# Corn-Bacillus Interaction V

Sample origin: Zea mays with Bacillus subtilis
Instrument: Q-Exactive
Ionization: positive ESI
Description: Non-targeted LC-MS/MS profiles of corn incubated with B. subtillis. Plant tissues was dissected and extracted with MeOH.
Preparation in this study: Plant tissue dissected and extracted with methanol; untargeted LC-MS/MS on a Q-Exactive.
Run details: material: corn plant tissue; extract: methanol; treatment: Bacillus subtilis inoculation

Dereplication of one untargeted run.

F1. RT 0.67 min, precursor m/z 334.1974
(101.0711 14) C4H9N2O+ | (116.0707 11) C5H10NO2+ | (128.1070 8) C7H14NO+ | (129.1025 5) C6H13N2O+ | (134.0812 38) C5H12NO3+ | (135.0865 2) | (137.0613 3) | (144.0656 3) | (155.1202 2) | (173.1286 100) C8H17N2O2+ (loss of C6H11NO4) | (174.1323 10) | (201.1234 23) C9H17N2O3+ (loss of C5H11NO3) | (202.1268 3) | (215.1397 4) C10H19N2O3+ (loss of C4H9NO3) | (234.9934 2) | (257.1540 2) | (316.1870 6) C14H26N3O5+ (loss of H2O)
Annotation?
C14H28N3O6+; most likely C14H27N3O6 as [M+H]+. No structure assigned.

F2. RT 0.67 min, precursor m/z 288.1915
(85.0294 3) | (86.0975 12) C5H12N+ | (87.0554 7) C3H7N2O+ | (90.9776 3) | (104.0708 8) C4H10NO2+ (loss of C9H16N2O2) | (114.0915 7) C6H12NO+ (loss of C7H14N2O3) | (127.0407 4) | (129.1026 5) C6H13N2O+ (loss of C7H13NO3) | (134.0817 5) C5H12NO3+ (loss of C8H14N2O) | (159.1130 87) C7H15N2O2+ (loss of C6H11NO2) | (171.1494 100) C9H19N2O+ (loss of C4H7NO3) | (172.1531 12) | (185.1648 8) C10H21N2O+ (loss of C3H5NO3) | (187.1078 20) C8H15N2O3+ (loss of C5H11NO) | (189.1236 20) C8H17N2O3+ (loss of C5H9NO) | (199.1442 40) C10H19N2O2+ (loss of C3H7NO2) | (200.1506 4) | (248.9032 3)
Which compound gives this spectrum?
C13H26N3O4+; most likely C13H25N3O4 as [M+H]+. No structure assigned.

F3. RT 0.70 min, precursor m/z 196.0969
(91.0543 9) C7H7+ (loss of C3H7NO3) | (119.0493 20) C8H7O+ (loss of C2H7NO2) | (122.0600 3) | (123.0441 3) | (136.0759 100) C8H10NO+ (loss of C2H4O2) | (137.0598 54) C8H9O2+ (loss of C2H5NO) | (137.0787 11) | (138.0630 6) | (140.0707 17) | (147.0442 13) C9H7O2+ (loss of CH7NO) | (150.0551 23) | (151.0587 3) | (153.0548 3) | (178.0500 29) | (179.0538 4) | (179.0702 27) C10H11O3+ (loss of NH3) | (180.0744 4) | (196.0968 4) C10H14NO3+ precursor
Identity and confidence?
C10H13NO3, [M+H]+: Tyrosine methyl ester or an isomer (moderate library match). COC(=O)C(N)Cc1ccc(O)cc1

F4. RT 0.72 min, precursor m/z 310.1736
(85.0294 1) | (85.0656 1) | (91.0550 1) | (95.0863 1) | (102.0563 1) | (114.9623 1) | (115.0767 1) | (119.0506 1) | (136.0759 28) C8H10NO+ (loss of C5H15N2NaO3) | (137.0798 1) | (150.0561 1) | (180.0710 1) | (193.0999 2) | (211.1077 1) | (225.1214 7) C9H18N2NaO3+ (loss of C4H7NO) | (282.1422 13) C11H21N3NaO4+ (loss of C2H4) | (288.9312 1) | (310.1733 100) C13H25N3NaO4+ precursor
What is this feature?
C13H25N3NaO4+; most likely C13H25N3O4 as [M+Na]+. No structure assigned. Another ion of the same compound would help confirm this.

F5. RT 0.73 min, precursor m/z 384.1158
(93.0548 4) | (136.0621 6) C5H6N5+ protonated adenine | (147.1035 2) | (162.0799 9) | (175.0989 3) | (188.0598 3) | (192.0547 5) | (206.0679 5) C8H8N5O2+ (loss of C6H10O6) | (234.0625 7) C9H8N5O3+ (loss of C5H10O5) | (252.0363 3) | (252.0728 100) C9H10N5O4+ from *n1cnc2c(NC(CC(=O)O)C(=O)O)ncnc21 | (253.0759 12) | (384.1158 16) C14H18N5O8+ precursor
What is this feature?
Level 2: S-N6-succinyladenosine | C14H17N5O8 | [M+H]+ | O=C(O)CC(Nc1ncnc2c1ncn2C1OC(CO)C(O)C1O)C(=O)O

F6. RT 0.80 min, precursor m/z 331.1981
(84.0447 23) C4H6NO+ | (85.0286 41) C4H5O2+ | (86.0966 68) C5H12N+ | (87.0554 11) C3H7N2O+ | (97.0286 13) C5H5O2+ | (102.0551 43) C4H8NO2+ | (104.0707 31) C4H10NO2+ | (107.0494 13) C7H7O+ | (127.0391 14) C6H7O3+ | (143.1181 85) C7H15N2O+ (loss of C7H12N2O4) | (144.0657 53) C6H10NO3+ (loss of C8H17N3O2) | (145.0498 21) C6H9O4+ (loss of C8H18N4O) | (147.0766 95) C5H11N2O3+ (loss of C9H16N2O2) | (157.1340 34) C8H17N2O+ (loss of C6H10N2O4) | (162.0763 100) C6H12NO4+ (loss of C8H15N3O) | (171.1129 23) C8H15N2O2+ (loss of C6H12N2O3) | (183.1129 27) C9H15N2O2+ (loss of C5H12N2O3) | (201.1235 17) C9H17N2O3+ (loss of C5H10N2O2)
What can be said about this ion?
C14H27N4O5+; most likely C14H26N4O5 as [M+H]+. No structure assigned.

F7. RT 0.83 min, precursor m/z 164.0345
(81.0337 3) | (108.0445 4) | (109.0286 3) | (110.0601 2) | (116.9662 4) | (120.0809 7) | (127.0390 2) | (136.0395 100) C7H6NO2+ (loss of CO) | (137.0430 9) | (139.9823 6) | (140.9822 3) | (141.9784 5) | (142.9674 2) | (164.0344 26) C8H6NO3+ precursor
Identity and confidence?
Ion formula C8H6NO3+; adduct and structure open.
Chance of each structure for C8H5NO3 [M+H]+: 6-hydroxy-1,3-benzoxazole-2-carbaldehyde, O=Cc1nc2ccc(O)cc2o1 (0.24); 5-hydroxy-1,3-benzoxazole-2-carbaldehyde, O=Cc1nc2cc(O)ccc2o1 (0.12); something else (0.64)

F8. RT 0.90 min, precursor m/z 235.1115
(84.9605 5) | (86.0972 6) C5H12N+ (loss of C4H7NO3S) | (104.0529 92) C4H10NS+ (loss of C5H9NO3) | (116.0720 6) | (127.0866 26) C6H11N2O+ (loss of C3H8O2S) | (136.0443 12) | (142.0514 5) | (144.0656 8) C6H10NO3+ (loss of C3H9NS) | (147.0475 36) C6H11O2S+ (loss of C3H8N2O) | (164.0741 100) C6H14NO2S+ (loss of C3H5NO) | (165.0773 8) | (175.0901 12) C7H15N2OS+ (loss of C2H4O2) | (177.0573 9) C7H13O3S+ (loss of C2H6N2) | (179.1060 9) | (187.1076 11) C8H15N2O3+ (loss of CH4S) | (201.9244 4) | (213.9231 14) | (235.1115 12) C9H19N2O3S+ precursor
Identity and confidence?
C9H19N2O3S+; most likely C9H18N2O3S as [M+H]+. No structure assigned.

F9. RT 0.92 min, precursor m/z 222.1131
(91.0543 12) C7H7+ (loss of C5H9NO3) | (113.9650 11) | (119.0492 37) C8H7O+ (loss of C4H9NO2) | (120.0808 81) C8H10N+ (loss of C4H6O3) | (135.0442 15) C8H7O2+ (loss of C4H9NO) | (155.9747 35) | (156.9830 13) | (159.9694 12) | (163.0392 24) C9H7O3+ (loss of C3H9N) | (165.0551 11) C9H9O3+ (loss of C3H7N) | (166.0863 38) C9H12NO2+ (loss of C3H4O) | (177.1026 13) | (177.9565 23) | (178.1226 40) C11H16NO+ (loss of CO2) | (191.0574 14) | (199.9972 12) | (200.9722 25) | (222.1127 100) C12H16NO3+ precursor
Annotation?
C12H16NO3+; most likely C12H15NO3 as [M+H]+. No structure assigned.

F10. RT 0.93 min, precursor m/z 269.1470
(84.0816 1) C5H10N+ (loss of C6H12NNaO4) | (85.0289 1) C4H5O2+ (loss of C7H17N2NaO2) | (120.0809 10) C8H10N+ (loss of C3H12NNaO4) | (121.0853 1) | (136.0775 3) | (137.0806 3) C5H13O4+ (loss of C6H9N2Na) | (157.1099 1) | (181.0520 2) | (183.1146 1) | (183.1504 1) C10H19N2O+ (loss of CH3NaO3) | (200.9209 1) | (225.1222 1) | (228.9170 1) | (229.0573 1) | (242.2016 2) | (251.1398 3) | (251.2014 1) | (269.1469 100) C11H22N2NaO4+ precursor
Identity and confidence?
C11H22N2NaO4+; most likely C11H22N2O4 as [M+Na]+. No structure assigned. Likely class: Carboxylic acids and derivatives. Another ion of the same compound would help confirm this.

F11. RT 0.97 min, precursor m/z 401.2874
(86.0966 27) C5H12N+ | (87.1004 1) | (115.0872 1) C5H11N2O+ | (130.0862 11) C6H12NO2+ | (142.0994 5) | (143.1189 2) C7H15N2O+ | (147.1142 2) | (172.1081 22) C7H14N3O2+ | (173.1124 1) | (185.1649 23) C10H21N2O+ | (186.1709 4) | (189.1375 4) C12H17N2+ | (213.1627 6) | (271.1764 7) C12H23N4O3+ (loss of C6H14N2O) | (285.1960 2) | (366.2561 1) | (384.2676 5) | (401.2874 100) C18H37N6O4+ precursor
What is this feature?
C18H37N6O4+; most likely C18H36N6O4 as [M+H]+. No structure assigned. Likely class: Polypeptides.

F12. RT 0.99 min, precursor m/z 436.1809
(85.0286 100) C4H5O2+ | (86.0974 5) | (91.0392 8) C3H7O3+ | (97.0285 25) C5H5O2+ | (109.0283 6) C6H5O2+ | (127.0390 34) C6H7O3+ | (144.0657 10) | (145.0496 77) C6H9O4+ | (149.0238 7) C8H5O3+ | (163.0604 12) C6H11O5+ | (164.1072 7) C10H14NO+ | (185.0273 7) | (194.1209 8) | (196.1337 7) C11H18NO2+ | (230.1425 6) | (352.1869 22) | (353.1953 5) | (382.1975 12)
What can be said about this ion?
C18H30NO11+; most likely C18H26O11 as [M+NH4]+. No structure assigned.
Chance of each structure for C18H26O11 [M+NH4]+: OCC1OC(OC2C(Oc3ccccc3)OC(CO)C(O)C2O)C(O)C(O)C1O (0.22); OCC1OC(OC2C(CO)OC(Oc3ccccc3)C(O)C2O)C(O)C(O)C1O (0.17); something else (0.61)

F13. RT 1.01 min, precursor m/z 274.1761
(84.0445 11) C4H6NO+ (loss of C8H18N2O3) | (84.0816 5) C5H10N+ (loss of C7H14N2O4) | (84.9598 6) | (86.0965 100) C5H12N+ (loss of C7H12N2O4) | (87.1006 5) | (115.0866 12) C5H11N2O+ (loss of C7H13NO3) | (132.1021 6) C6H14NO2+ (loss of C6H10N2O2) | (143.0815 10) C6H11N2O2+ (loss of C6H13NO2) | (144.0656 70) C6H10NO3+ (loss of C6H14N2O) | (144.1020 21) C7H14NO2+ (loss of C5H10N2O2) | (157.1337 51) C8H17N2O+ (loss of C4H7NO3) | (161.0922 78) C6H13N2O3+ (loss of C6H11NO) | (162.0962 6) | (185.1284 9) C9H17N2O2+ (loss of C3H7NO2) | (204.9331 6) | (232.9280 18) | (250.9385 10) | (257.1503 7) C12H21N2O4+ (loss of NH3)
What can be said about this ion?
C12H24N3O4+; most likely C12H23N3O4 as [M+H]+. No structure assigned. Likely class: Carboxylic acids and derivatives.
Chance of each structure for C12H23N3O4 [M+H]+: COC(=O)C(CCC(N)=O)NC(=O)C(N)CC(C)C (in silico) (0.13); CCC(C)C(N)C(=O)NC(CCC(N)=O)C(=O)OC (in silico) (0.05); something else (0.82)

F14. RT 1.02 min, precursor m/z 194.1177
(107.0492 4) C7H7O+ (loss of C4H9NO) | (109.9588 2) | (113.9642 2) | (132.0444 7) C8H6NO+ (loss of C3H10O) | (135.0441 58) C8H7O2+ (loss of C3H9N) | (136.0476 5) | (139.0630 2) | (140.0705 3) C7H10NO2+ (loss of C4H6) | (149.9612 2) | (150.0550 21) C8H8NO2+ (loss of C3H8) | (158.9966 2) | (166.0501 6) | (170.9730 3) | (172.9528 3) | (177.0077 2) | (177.0545 2) | (178.0499 32) | (194.1176 100) C11H16NO2+ precursor
Which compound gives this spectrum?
Ion formula C11H16NO2+; adduct and structure open.

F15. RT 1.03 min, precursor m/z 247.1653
(86.0965 100) C5H12N+ (loss of C6H11NO4) | (87.0997 6) | (116.0707 24) C5H10NO2+ (loss of C6H13NO2) | (124.0869 2) | (134.0812 85) C5H12NO3+ (loss of C6H11NO) | (135.0848 5) | (144.0656 14) | (229.1549 11) | (247.1651 4) C11H23N2O4+ precursor
Which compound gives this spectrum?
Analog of Isoleucylglutamate (CCC(C)C(N)C(=O)NC(CCC(=O)O)C(=O)O); mass difference -13.9793, +H2 -O. Likely C11H22N2O4, observed as [M+H]+. The link is tentative.

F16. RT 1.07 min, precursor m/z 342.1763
(85.0286 9) C4H5O2+ | (97.0285 3) | (99.0805 11) C6H11O+ | (117.0911 100) C6H13O2+ | (118.0943 8) | (127.0390 3) | (127.0753 4) | (136.0391 2) | (145.0493 2) | (163.0965 10) C7H15O4+ (loss of C6H13NO5) | (164.0343 16) C8H6NO3+ (loss of C5H22O6) | (170.0923 3) | (182.0451 4) C8H8NO4+ (loss of C5H20O5)
What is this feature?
C13H28NO9+; most likely C13H24O9 as [M+NH4]+. No structure assigned.

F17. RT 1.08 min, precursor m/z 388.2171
(85.0288 6) C4H5O2+ | (86.0974 13) | (89.0607 28) C4H9O2+ | (103.0754 60) C5H11O2+ | (132.1030 4) | (133.0860 24) C6H13O3+ | (147.0779 4) | (147.1035 13) | (155.0828 3) | (161.0934 4) | (162.0564 3) | (162.0785 9) | (187.0733 4) | (201.1257 3) | (203.1417 3) | (209.1385 100) C9H21O5+ (loss of C6H13NO5) | (210.1454 11) | (340.8250 3)
Identity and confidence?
C15H34NO10+; most likely C15H30O10 as [M+NH4]+. No structure assigned. Likely class: Organooxygen compounds.
Chance of each structure for C15H30O10 [M+NH4]+: COCCOCCOCCOCCOC1OC(CO)C(O)C(O)C1O (in silico) (0.22); something else (0.78)

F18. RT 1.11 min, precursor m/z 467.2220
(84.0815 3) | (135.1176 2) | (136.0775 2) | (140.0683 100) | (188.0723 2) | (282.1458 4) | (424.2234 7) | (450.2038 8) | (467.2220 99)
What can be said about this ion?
Unassigned.

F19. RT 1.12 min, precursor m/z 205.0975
(118.0652 10) C8H8N+ (loss of C3H5NO2) | (132.0809 5) C9H10N+ (loss of C2H3NO2) | (144.0810 13) C10H10N+ (loss of CH3NO2) | (146.0601 81) C9H8NO+ (loss of C2H5NO) | (147.0636 9) | (159.0918 8) C10H11N2+ (loss of CH2O2) | (170.0602 5) C11H8NO+ (loss of H2O + NH3) | (188.0707 100) C11H10NO2+ (loss of NH3) | (189.0740 16)
What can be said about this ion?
C11H12N2O2, seen as [M+H]+. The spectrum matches Tryptophan, NC(Cc1c[nH]c2ccccc12)C(=O)O (MSI level 2). Ambiguous: O=C(O)CNCc1c[nH]c2ccccc12 fits too.

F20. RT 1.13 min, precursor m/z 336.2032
(112.0880 2) | (115.0872 3) | (116.0721 5) | (120.0809 92) C8H10N+ | (121.0842 7) | (130.0663 2) | (130.0864 29) C6H12NO2+ | (146.0601 13) C9H8NO+ (loss of C7H18N4O2) | (172.1082 48) C7H14N3O2+ (loss of C9H12N2O) | (173.1130 2) | (174.0574 6) | (189.1376 5) C12H17N2+ (loss of C4H9N3O3) | (190.0976 31) C10H12N3O+ (loss of C6H14N2O2) | (191.1037 4) | (287.1534 4) | (319.1771 9) C16H23N4O3+ (loss of NH3) | (336.2029 100) C16H26N5O3+ precursor
What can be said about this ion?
C16H26N5O3+; most likely C16H25N5O3 as [M+H]+. No structure assigned.
Chance of each structure for C16H25N5O3 [M+H]+: COC(=O)C(CCCNC(=N)N)NC(=O)C(N)Cc1ccccc1 (in silico) (0.09); N=C(N)NCCCCC(NC(=O)C(N)Cc1ccccc1)C(=O)O (in silico) (0.04); something else (0.87)

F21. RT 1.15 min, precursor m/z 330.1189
(84.0453 3) | (85.0286 8) C4H5O2+ | (86.0975 9) | (90.0551 9) C3H8NO2+ | (110.0602 90) C6H8NO+ | (111.0636 6) | (116.0707 7) C5H10NO2+ | (122.0616 3) | (168.0456 3) | (168.0658 100) C8H10NO3+ (loss of C6H10O5) | (169.0694 12) | (187.1454 2) | (196.1477 9) | (197.1289 10) | (224.1431 3) | (308.9054 3) | (313.1922 5)
What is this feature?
C14H20NO8+; most likely C14H19NO8 as [M+H]+. No structure assigned.
Chance of each structure for C14H19NO8 [M+H]+: O=C(CO)Nc1ccccc1OC1OC(CO)C(O)C(O)C1O (in silico) (0.17); O=C(CO)Nc1ccc(OC2OC(CO)C(O)C(O)C2O)cc1 (in silico) (0.03); something else (0.80)

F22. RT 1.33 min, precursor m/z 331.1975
(84.0447 15) C4H6NO+ | (86.0966 100) C5H12N+ | (87.1007 5) | (90.0560 7) C3H8NO2+ | (101.0712 10) C4H9N2O+ | (116.0719 6) | (143.1181 26) C7H15N2O+ (loss of C7H12N2O4) | (144.0657 81) C6H10NO3+ (loss of C8H17N3O2) | (145.0706 4) | (157.1340 9) C8H17N2O+ (loss of C6H10N2O4) | (161.0923 70) C6H13N2O3+ (loss of C8H14N2O2) | (162.0978 6) | (185.1650 17) C10H21N2O+ (loss of C4H6N2O4) | (187.1465 5) | (197.1315 12) | (203.1422 6) | (213.1628 6) | (215.1400 8) C10H19N2O3+ (loss of C4H8N2O2)
Which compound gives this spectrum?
C14H27N4O5+; most likely C14H26N4O5 as [M+H]+. No structure assigned.

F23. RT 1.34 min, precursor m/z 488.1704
(76.0218 48) C2H6NS+ | (84.0445 7) C4H6NO+ | (116.0166 8) C4H6NOS+ | (119.0492 15) C8H7O+ | (130.0499 12) C5H8NO3+ | (137.0598 100) C8H9O2+ | (138.0633 9) | (144.0114 10) C5H6NO2S+ | (151.0755 54) C9H11O2+ | (152.0789 6) | (162.0221 65) C5H8NO3S+ | (179.0486 100) | (180.0521 6) | (181.0860 89) C10H13O3+ | (182.0894 12) | (233.0592 30) | (308.0906 82) | (309.0937 11)
Identity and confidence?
C20H30N3O9S+; most likely C20H29N3O9S as [M+H]+. No structure assigned.
Chance of each structure for C20H29N3O9S [M+H]+: COc1cc(C(CCO)SCC(NC(=O)CCC(N)C(=O)O)C(=O)NCC(=O)O)ccc1O (in silico) (0.18); COc1cc(CC(CO)SCC(NC(=O)CCC(N)C(=O)O)C(=O)NCC(=O)O)ccc1O (0.06); something else (0.76)

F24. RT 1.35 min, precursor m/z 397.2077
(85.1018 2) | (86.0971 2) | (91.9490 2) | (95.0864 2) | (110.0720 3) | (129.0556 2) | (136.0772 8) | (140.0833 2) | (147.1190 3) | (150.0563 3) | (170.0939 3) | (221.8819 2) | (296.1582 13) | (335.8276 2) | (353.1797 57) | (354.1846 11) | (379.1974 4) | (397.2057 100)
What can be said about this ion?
Unassigned.

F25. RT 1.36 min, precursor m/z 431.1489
(76.0219 3) | (84.0446 12) C4H6NO+ | (91.0545 3) | (119.0493 14) C8H7O+ | (122.0271 68) C3H8NO2S+ | (130.0500 26) C5H8NO3+ | (131.0486 3) | (137.0599 89) C8H9O2+ | (138.0632 8) | (140.0684 9) | (151.0755 54) C9H11O2+ | (152.0786 5) | (181.0861 93) C10H13O3+ | (182.0896 12) | (188.0379 11) C7H10NO3S+ | (234.0432 12) C8H12NO5S+ (loss of C10H15NO3) | (251.0697 100) | (252.0727 13)
What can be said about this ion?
C18H27N2O8S+; most likely C18H26N2O8S as [M+H]+. No structure assigned.
Chance of each structure for C18H26N2O8S [M+H]+: COc1cc(C(CCO)SCC(NC(=O)CCC(N)C(=O)O)C(=O)O)ccc1O (in silico) (0.11); something else (0.89)

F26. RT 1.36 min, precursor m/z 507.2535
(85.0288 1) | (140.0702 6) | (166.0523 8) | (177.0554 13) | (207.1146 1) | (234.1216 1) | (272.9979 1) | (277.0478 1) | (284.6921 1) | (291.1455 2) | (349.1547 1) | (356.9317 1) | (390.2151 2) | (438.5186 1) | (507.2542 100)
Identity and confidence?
Unassigned.

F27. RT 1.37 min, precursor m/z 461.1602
(84.0451 11) C4H6NO+ | (86.0974 13) C5H12N+ | (122.0271 49) C3H8NO2S+ | (130.0515 18) | (133.0876 5) | (140.0688 21) | (149.0598 25) C9H9O2+ | (167.0705 75) C9H11O3+ | (168.0756 5) | (181.0862 63) C10H13O3+ | (182.0910 6) | (188.0396 5) C3H10NO8+ | (208.0637 14) C7H14NO4S+ | (211.0969 100) C11H15O4+ | (212.1031 12) | (234.0463 11) | (251.0696 81) | (252.0751 7)
What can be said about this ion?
C19H29N2O9S+; most likely C19H28N2O9S as [M+H]+. No structure assigned. Likely class: Carboxylic acids and derivatives.
Chance of each structure for C19H28N2O9S [M+H]+: COc1cc(C(CCO)SCC(NC(=O)CCC(N)C(=O)O)C(=O)O)cc(OC)c1O (in silico) (0.16); something else (0.84)

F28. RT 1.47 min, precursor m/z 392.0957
(86.0966 3) C5H12N+ | (116.0705 2) C5H10NO2+ | (120.0809 7) C8H10N+ | (130.0879 2) | (149.0235 26) C8H5O3+ | (150.0269 4) | (167.0344 2) C8H7O4+ | (172.1082 6) | (177.1023 5) | (229.1584 2) | (230.0426 14) C10H9NNaO4+ (loss of C6H10O5) | (230.1391 3) | (231.0462 2) | (307.1649 7) | (308.1690 3) | (355.1866 6) | (356.1898 3) | (392.0958 100) C16H19NNaO9+ precursor
Identity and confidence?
C16H19NNaO9+; most likely C16H19NO9 as [M+Na]+. No structure assigned. Another ion of the same compound would help confirm this.

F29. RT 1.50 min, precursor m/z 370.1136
(85.0285 12) C4H5O2+ | (97.0284 4) | (127.0390 4) | (145.0496 2) | (162.0551 100) C9H8NO2+ | (163.0585 12) | (190.0499 34) C10H8NO3+ (loss of C6H12O6) | (191.0533 5) | (204.0656 4) C11H10NO3+ (loss of C5H10O6) | (208.0606 41) C10H10NO4+ (loss of C6H10O5) | (209.0639 5)
Which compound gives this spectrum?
C16H20NO9+; most likely C16H19NO9 as [M+H]+. No structure assigned.
Chance of each structure for C16H19NO9 [M+H]+: 7-hydroxy-2-oxindole-3-acetic acid beta-glucoside, O=C(O)CC1C(=O)Nc2c(OC3OC(CO)C(O)C(O)C3O)cccc21 (0.15); something else (0.85)
